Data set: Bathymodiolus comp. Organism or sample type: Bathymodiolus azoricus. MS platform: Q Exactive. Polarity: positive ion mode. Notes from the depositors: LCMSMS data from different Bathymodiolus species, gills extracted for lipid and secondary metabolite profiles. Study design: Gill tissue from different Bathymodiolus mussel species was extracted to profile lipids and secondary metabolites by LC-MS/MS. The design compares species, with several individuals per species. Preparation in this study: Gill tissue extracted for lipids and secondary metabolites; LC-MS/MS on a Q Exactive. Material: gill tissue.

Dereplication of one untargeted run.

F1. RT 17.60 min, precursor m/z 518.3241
184.0733(100) [C5H15NO4P+], 104.1073(23) [C5H14NO+], 225.9460(23), 281.9724(12), 475.1447(9), 457.1345(8), 222.9353(7), 299.0614(6), 455.1193(5), 86.0969(5) [C5H12N+], 303.1296(5), 473.1296(4), 401.1093(3), 66.9174(3), 167.0557(3), 185.0768(3)
Call: Lipid: LPC 18:3 (C26H48NO7P, [M+H]+).

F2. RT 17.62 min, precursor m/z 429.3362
245.1901(100) [C17H25O+], 263.2004(99) [C17H27O2+], 98.9846(35), 149.1324(31) [C11H17+], 359.0292(31), 133.1011(29) [C10H13+], 227.1798(20) [C17H23+], 91.0580(20), 107.0858(16) [C8H11+], 109.1016(13) [C8H13+], 93.0704(12) [C7H9+], 111.0809(12) [C7H11O+], 95.0859(10) [C7H11+], 167.0559(10), 264.2045(10), 411.3249(10), 246.1941(10), 81.0705(9) [C6H9+]
Call: The ion is C28H45O3+. Confidence 0.96.

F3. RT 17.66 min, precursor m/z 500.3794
59.0499(100) [C3H7O+], 117.0911(38) [C6H13O2+], 441.2379(34), 104.1071(24), 338.8005(23), 276.9503(10), 364.7800(10), 336.8031(10), 57.0341(9) [C3H5O+], 86.0970(8), 274.9529(4), 334.8037(4), 85.1019(3), 101.0596(3), 89.0601(3), 115.0758(3), 71.0859(3), 57.0706(3)
Call: The ion is C24H54NO9+. Likely class: Organooxygen compounds. Confidence 0.94.

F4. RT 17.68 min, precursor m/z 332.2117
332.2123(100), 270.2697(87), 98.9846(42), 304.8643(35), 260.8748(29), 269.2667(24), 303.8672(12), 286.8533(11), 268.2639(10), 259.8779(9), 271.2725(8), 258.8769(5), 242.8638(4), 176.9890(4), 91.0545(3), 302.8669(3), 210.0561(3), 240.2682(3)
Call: Not annotated.

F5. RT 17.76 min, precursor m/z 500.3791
59.0500(100) [C3H7O+], 117.0912(34) [C6H13O2+], 441.2375(30), 338.8005(22), 104.1074(22), 364.7804(14), 57.0342(10) [C3H5O+], 336.8032(10), 276.9493(8), 274.9528(5), 71.0860(4), 334.8077(3), 362.7839(3), 69.0706(3), 175.1337(3), 86.0969(3), 441.1808(3), 101.0604(3)
Call: The ion is C24H54NO9+. Likely class: Organooxygen compounds. Confidence 0.98.

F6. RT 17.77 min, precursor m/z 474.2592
311.2577(100) [C17H36NaO3+], 120.9663(65), 164.0082(53) [C2H8NNaO4P+], 431.2166(36) [C19H37NaO7P+ loss of C2H5N], 312.2613(10), 333.2393(10), 145.9976(4), 195.0027(4), 432.2205(3), 95.0860(3), 135.1168(3), 83.0860(2), 121.1014(2), 97.1013(2), 69.0703(2), 109.1016(2)
Call: Ion C21H42NNaO7P+, likely [M+Na]+ of C21H42NO7P; structure open. Likely class: Glycerophospholipids. Confidence 1.00.

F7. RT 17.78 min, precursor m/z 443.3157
59.0500(100) [C3H7O+], 81.0704(42) [C6H9+], 117.0914(32) [C6H13O2+], 121.1014(32) [C9H13+], 137.1323(24) [C10H17+], 289.1800(23) [C18H25O3+], 149.1326(22) [C11H17+], 95.0862(18) [C7H11+], 259.1693(14) [C17H23O2+], 407.2954(13) [C28H39O2+ loss of 2 H2O], 425.3067(13) [C28H41O3+ loss of H2O], 287.1655(13) [C18H23O3+], 69.0706(12) [C5H9+], 241.1590(12) [C17H21O+], 107.0860(12) [C8H11+], 93.0704(12) [C7H9+], 119.0858(11) [C9H11+], 109.1016(10) [C8H13+]
Call: The ion is C28H43O4+. Confidence 0.96.

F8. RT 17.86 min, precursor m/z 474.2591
311.2579(100) [C19H35O3+], 120.9663(68), 164.0083(51) [C2H8NNaO4P+], 431.2170(32) [C19H37NaO7P+ loss of C2H5N], 333.2398(8) [C19H34NaO3+], 312.2612(8), 145.9979(5) [C2H6NNaO3P+], 432.2182(4), 195.0031(4), 121.1012(3), 97.1015(2), 83.0860(2), 135.1169(2), 237.2217(2), 69.0703(2), 81.0704(2)
Call: Ion C21H42NNaO7P+, likely [M+Na]+ of C21H42NO7P; structure open. Confidence 1.00.
